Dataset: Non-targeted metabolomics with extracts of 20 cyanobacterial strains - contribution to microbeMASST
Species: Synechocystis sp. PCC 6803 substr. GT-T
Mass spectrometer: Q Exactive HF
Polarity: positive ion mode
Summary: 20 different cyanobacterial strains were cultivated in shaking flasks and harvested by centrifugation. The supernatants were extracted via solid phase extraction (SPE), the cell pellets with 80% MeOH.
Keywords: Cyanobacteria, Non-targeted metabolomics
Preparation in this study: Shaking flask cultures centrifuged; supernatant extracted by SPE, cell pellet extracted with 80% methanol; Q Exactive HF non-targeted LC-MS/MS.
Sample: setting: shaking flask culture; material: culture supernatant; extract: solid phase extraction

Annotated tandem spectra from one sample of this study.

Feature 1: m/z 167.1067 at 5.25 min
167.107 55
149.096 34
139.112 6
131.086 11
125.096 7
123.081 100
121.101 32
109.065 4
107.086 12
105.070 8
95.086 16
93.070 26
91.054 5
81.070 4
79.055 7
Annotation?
The ion is C10H15O2+. Estimated probability 0.99.

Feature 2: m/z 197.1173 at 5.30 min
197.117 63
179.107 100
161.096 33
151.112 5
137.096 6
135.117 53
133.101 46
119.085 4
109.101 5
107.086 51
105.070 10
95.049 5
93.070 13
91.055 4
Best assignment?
Loliolide, C11H16O3, [M+H]+, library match (level 2). SMILES C1(O)CC(C)(C)C2=CC(=O)OC2(C)C1. (Organoheterocyclic compounds > Benzofurans)

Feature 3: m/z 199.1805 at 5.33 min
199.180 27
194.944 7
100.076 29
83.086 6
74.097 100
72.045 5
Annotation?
C11H23N2O+; most likely C11H22N2O as [M+H]+. No structure assigned. Likely class: Organic carbonic acids and derivatives. Estimated probability 0.96.
Chance of each structure for C11H22N2O [M+H]+: 3-cyclohexyl-1,1-diethylurea, CCN(CC)C(=O)NC1CCCCC1 20%; other 80%

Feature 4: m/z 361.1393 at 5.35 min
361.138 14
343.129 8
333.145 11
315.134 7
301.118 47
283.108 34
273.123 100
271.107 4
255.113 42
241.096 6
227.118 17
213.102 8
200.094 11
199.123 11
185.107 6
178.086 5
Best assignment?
C18H21N2O6+; most likely C18H20N2O6 as [M+H]+. No structure assigned. Estimated probability 0.97.
Chance of each structure for C18H20N2O6 [M+H]+: CC1=C(CCC(=O)O)C(=Cc2[nH]c(C=O)c(C)c2CCC(=O)O)NC1=O (in silico) 9%; Cc1c(-c2[nH]c(C=O)c(CCC(=O)O)c2C)[nH]c(C=O)c1CCC(=O)O (in silico) 3%; Cc1c(C=O)[nH]c(-c2[nH]c(C=O)c(C)c2CCC(=O)O)c1CCC(=O)O (in silico) 3%; other 85%

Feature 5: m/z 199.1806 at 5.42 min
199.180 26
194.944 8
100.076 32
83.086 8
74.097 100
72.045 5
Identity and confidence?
C11H23N2O+; most likely C11H22N2O as [M+H]+. No structure assigned. Likely class: Organic carbonic acids and derivatives. Estimated probability 0.96.
Chance of each structure for C11H22N2O [M+H]+: 3-cyclohexyl-1,1-diethylurea, CCN(CC)C(=O)NC1CCCCC1 20%; other 80%

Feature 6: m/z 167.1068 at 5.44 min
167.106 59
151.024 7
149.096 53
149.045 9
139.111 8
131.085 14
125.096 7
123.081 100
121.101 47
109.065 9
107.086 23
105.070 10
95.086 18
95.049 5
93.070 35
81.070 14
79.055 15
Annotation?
The ion is C10H15O2+. Estimated probability 0.99.

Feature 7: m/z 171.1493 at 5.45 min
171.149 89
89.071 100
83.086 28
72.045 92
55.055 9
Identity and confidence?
C9H19N2O+; most likely C9H18N2O as [M+H]+. No structure assigned. Estimated probability 0.90.
Chance of each structure for C9H18N2O [M+H]+: 3-Cyclohexyl-1,1-dimethylurea, CN(C)C(=O)NC1CCCCC1 28%; other 72%

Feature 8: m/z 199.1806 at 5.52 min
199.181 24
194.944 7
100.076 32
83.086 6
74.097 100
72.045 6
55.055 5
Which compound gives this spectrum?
C11H23N2O+; most likely C11H22N2O as [M+H]+. No structure assigned. Likely class: Organic carbonic acids and derivatives. Estimated probability 0.96.
Chance of each structure for C11H22N2O [M+H]+: 3-cyclohexyl-1,1-diethylurea, CCN(CC)C(=O)NC1CCCCC1 20%; other 80%

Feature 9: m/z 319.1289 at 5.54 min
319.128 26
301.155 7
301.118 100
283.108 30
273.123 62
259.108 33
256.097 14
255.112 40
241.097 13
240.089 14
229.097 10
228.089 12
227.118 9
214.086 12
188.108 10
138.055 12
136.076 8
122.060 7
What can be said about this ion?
C16H19N2O5+; most likely C16H18N2O5 as [M+H]+. No structure assigned. Estimated probability 0.90.

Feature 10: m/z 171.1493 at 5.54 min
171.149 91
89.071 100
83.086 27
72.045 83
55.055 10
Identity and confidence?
C9H19N2O+; most likely C9H18N2O as [M+H]+. No structure assigned. Estimated probability 0.90.
Chance of each structure for C9H18N2O [M+H]+: 3-Cyclohexyl-1,1-dimethylurea, CN(C)C(=O)NC1CCCCC1 28%; other 72%

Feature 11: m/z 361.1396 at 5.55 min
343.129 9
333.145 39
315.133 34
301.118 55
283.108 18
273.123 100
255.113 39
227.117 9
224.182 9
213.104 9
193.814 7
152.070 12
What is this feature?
C18H21N2O6+; most likely C18H20N2O6 as [M+H]+. No structure assigned. Estimated probability 0.94.
Chance of each structure for C18H20N2O6 [M+H]+: CC1=C(CCC(=O)O)C(=Cc2[nH]c(C=O)c(C)c2CCC(=O)O)NC1=O (in silico) 9%; Cc1c(-c2[nH]c(C=O)c(CCC(=O)O)c2C)[nH]c(C=O)c1CCC(=O)O (in silico) 3%; Cc1c(C=O)[nH]c(-c2[nH]c(C=O)c(C)c2CCC(=O)O)c1CCC(=O)O (in silico) 3%; other 85%

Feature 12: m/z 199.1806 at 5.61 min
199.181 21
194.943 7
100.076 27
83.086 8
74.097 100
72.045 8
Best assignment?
C11H23N2O+; most likely C11H22N2O as [M+H]+. No structure assigned. Likely class: Organic carbonic acids and derivatives. Estimated probability 0.96.
Chance of each structure for C11H22N2O [M+H]+: 3-cyclohexyl-1,1-diethylurea, CCN(CC)C(=O)NC1CCCCC1 20%; other 80%

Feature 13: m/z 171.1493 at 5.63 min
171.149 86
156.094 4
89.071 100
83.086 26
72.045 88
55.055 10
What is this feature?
C9H19N2O+; most likely C9H18N2O as [M+H]+. No structure assigned. Estimated probability 0.91.
Chance of each structure for C9H18N2O [M+H]+: 3-Cyclohexyl-1,1-dimethylurea, CN(C)C(=O)NC1CCCCC1 28%; other 72%

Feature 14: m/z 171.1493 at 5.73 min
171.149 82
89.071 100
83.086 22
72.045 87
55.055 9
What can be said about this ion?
C9H19N2O+; most likely C9H18N2O as [M+H]+. No structure assigned. Estimated probability 0.91.
Chance of each structure for C9H18N2O [M+H]+: 3-Cyclohexyl-1,1-dimethylurea, CN(C)C(=O)NC1CCCCC1 28%; other 72%

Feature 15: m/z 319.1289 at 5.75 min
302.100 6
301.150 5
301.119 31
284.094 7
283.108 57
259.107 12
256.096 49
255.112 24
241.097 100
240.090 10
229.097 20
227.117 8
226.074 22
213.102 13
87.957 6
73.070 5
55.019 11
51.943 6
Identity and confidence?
C16H19N2O5+; most likely C16H18N2O5 as [M+H]+. No structure assigned. Estimated probability 0.96.
Chance of each structure for C16H18N2O5 [M+H]+: C=CC1=C(C)C(=O)NC1(O)C=C1NC(=O)C(CCC(=O)O)=C1C 19%; C=CC1=C(C)C(=O)NC1=CC1(O)NC(=O)C(CCC(=O)O)=C1C 8%; C=CC1=C(C)C(O)(C=C2NC(=O)C(CCC(=O)O)=C2C)NC1=O 6%; other 67%

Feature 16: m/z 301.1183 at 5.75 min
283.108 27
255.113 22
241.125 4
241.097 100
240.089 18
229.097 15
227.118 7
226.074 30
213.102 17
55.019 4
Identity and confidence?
The ion is C16H17N2O4+. Estimated probability 1.00.

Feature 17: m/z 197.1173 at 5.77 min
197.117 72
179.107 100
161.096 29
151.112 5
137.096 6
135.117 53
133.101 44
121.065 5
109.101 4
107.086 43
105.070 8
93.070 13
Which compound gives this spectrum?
Loliolide, C11H16O3, [M+H]+, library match (level 2). SMILES CC1(C)CC(O)CC2(C)OC(=O)C=C12. Compound class: Benzofurans.

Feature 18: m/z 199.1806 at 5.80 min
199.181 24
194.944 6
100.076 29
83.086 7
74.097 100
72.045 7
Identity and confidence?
C11H23N2O+; most likely C11H22N2O as [M+H]+. No structure assigned. Likely class: Organic carbonic acids and derivatives. Estimated probability 0.96.
Chance of each structure for C11H22N2O [M+H]+: 3-cyclohexyl-1,1-diethylurea, CCN(CC)C(=O)NC1CCCCC1 20%; other 80%

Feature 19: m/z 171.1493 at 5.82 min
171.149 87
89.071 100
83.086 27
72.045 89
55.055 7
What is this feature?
C9H19N2O+; most likely C9H18N2O as [M+H]+. No structure assigned. Estimated probability 0.91.
Chance of each structure for C9H18N2O [M+H]+: 3-Cyclohexyl-1,1-dimethylurea, CN(C)C(=O)NC1CCCCC1 28%; other 72%

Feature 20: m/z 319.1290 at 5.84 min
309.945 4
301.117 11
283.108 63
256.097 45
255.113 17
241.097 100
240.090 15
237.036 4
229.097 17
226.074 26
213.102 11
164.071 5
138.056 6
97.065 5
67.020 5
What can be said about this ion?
C16H19N2O5+; most likely C16H18N2O5 as [M+H]+. No structure assigned. Estimated probability 0.97.
Chance of each structure for C16H18N2O5 [M+H]+: C=CC1=C(C)C(=O)NC1(O)C=C1NC(=O)C(CCC(=O)O)=C1C 19%; C=CC1=C(C)C(=O)NC1=CC1(O)NC(=O)C(CCC(=O)O)=C1C 8%; C=CC1=C(C)C(O)(C=C2NC(=O)C(CCC(=O)O)=C2C)NC1=O 6%; other 67%

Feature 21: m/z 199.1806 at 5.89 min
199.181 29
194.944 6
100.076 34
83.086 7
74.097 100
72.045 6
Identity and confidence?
C11H23N2O+; most likely C11H22N2O as [M+H]+. No structure assigned. Likely class: Organic carbonic acids and derivatives. Estimated probability 0.96.
Chance of each structure for C11H22N2O [M+H]+: 3-cyclohexyl-1,1-diethylurea, CCN(CC)C(=O)NC1CCCCC1 20%; other 80%

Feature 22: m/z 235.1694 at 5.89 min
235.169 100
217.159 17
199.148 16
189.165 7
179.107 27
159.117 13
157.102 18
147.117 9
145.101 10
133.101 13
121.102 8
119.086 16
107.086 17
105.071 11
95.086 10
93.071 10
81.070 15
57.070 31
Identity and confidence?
The ion is C15H23O2+. Estimated probability 1.00.

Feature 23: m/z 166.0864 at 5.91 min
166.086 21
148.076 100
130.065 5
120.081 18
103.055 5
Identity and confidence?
C9H12NO2+; most likely C9H11NO2 as [M+H]+. No structure assigned. Estimated probability 0.91.

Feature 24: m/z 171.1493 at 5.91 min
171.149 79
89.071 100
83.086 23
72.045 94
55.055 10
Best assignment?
C9H19N2O+; most likely C9H18N2O as [M+H]+. No structure assigned. Estimated probability 0.91.
Chance of each structure for C9H18N2O [M+H]+: 3-Cyclohexyl-1,1-dimethylurea, CN(C)C(=O)NC1CCCCC1 28%; other 72%

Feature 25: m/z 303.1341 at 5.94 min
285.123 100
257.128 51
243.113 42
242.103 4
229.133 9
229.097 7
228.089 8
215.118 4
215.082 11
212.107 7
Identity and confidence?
C16H19N2O4+; most likely C16H18N2O4 as [M+H]+. No structure assigned. Estimated probability 0.97.
Chance of each structure for C16H18N2O4 [M+H]+: C=CC1=C(C)C(=CC2=C(C)C(CCC(=O)O)C(=O)N2)NC1=O 26%; C=CC1=C(C)C(=O)NC1=CC1=C(C)C(CCC(=O)O)C(=O)N1 26%; other 48%

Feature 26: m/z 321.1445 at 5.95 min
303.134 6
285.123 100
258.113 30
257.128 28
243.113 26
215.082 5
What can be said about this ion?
C16H21N2O5+; most likely C16H20N2O5 as [M+H]+. No structure assigned. Estimated probability 0.89.

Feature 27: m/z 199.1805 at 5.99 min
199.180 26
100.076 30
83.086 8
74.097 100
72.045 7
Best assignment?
The ion is C11H23N2O+. Likely class: Organic carbonic acids and derivatives. Estimated probability 1.00.

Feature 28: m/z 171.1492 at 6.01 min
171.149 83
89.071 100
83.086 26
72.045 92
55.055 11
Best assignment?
C9H19N2O+; most likely C9H18N2O as [M+H]+. No structure assigned. Estimated probability 0.91.
Chance of each structure for C9H18N2O [M+H]+: 3-Cyclohexyl-1,1-dimethylurea, CN(C)C(=O)NC1CCCCC1 28%; other 72%

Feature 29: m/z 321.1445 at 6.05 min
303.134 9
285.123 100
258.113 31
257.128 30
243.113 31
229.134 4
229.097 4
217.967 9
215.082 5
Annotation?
C16H21N2O5+; most likely C16H20N2O5 as [M+H]+. No structure assigned. Estimated probability 0.88.
